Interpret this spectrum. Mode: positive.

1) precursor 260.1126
strong (>30%): 214.1079 [C10H16NO4+ loss of CH2O2] 189.1240 165.1029 132.1024 [C6H14NO2+] 116.0711 [C5H10NO2+] 86.0972 [C5H12N+]
medium (5-30%): 242.1417 242.1056 242.0768 232.0976 224.0918 [C11H14NO4+ loss of 2 H2O] 196.0977 [C10H14NO3+ loss of CH2O2 + H2O] 178.0869 [C10H12NO2+ loss of CH6O4] 166.0868 [C9H12NO2+ loss of C2H6O4] 143.1187 138.0916 [C8H12NO+] 135.0921 129.0663 101.0715 100.0763 [C5H10NO+] 99.0448 [C5H7O2+] 97.0292 [C5H5O2+] 96.0450 [C5H6NO+] 88.0763 [C4H10NO+] 84.0815 [C5H10N+] 81.0345 [C5H5O+] 72.0816 [C4H10N+] 70.0659 [C4H8N+]
ID: The ion is C11H18NO6+. Class: Carboxylic acids and derivatives. Elutes at 6.3 min.

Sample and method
Source given for the study: cereal vinegar sediment (food)
Acquired on: Q Exactive HF-X
Study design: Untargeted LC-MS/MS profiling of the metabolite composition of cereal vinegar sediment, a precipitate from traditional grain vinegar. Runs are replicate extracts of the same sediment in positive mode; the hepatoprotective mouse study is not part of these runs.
Method: positive mode, HSS T3, Q Exactive HF-X
Material: cereal vinegar sediment
Extract: 80% methanol
Data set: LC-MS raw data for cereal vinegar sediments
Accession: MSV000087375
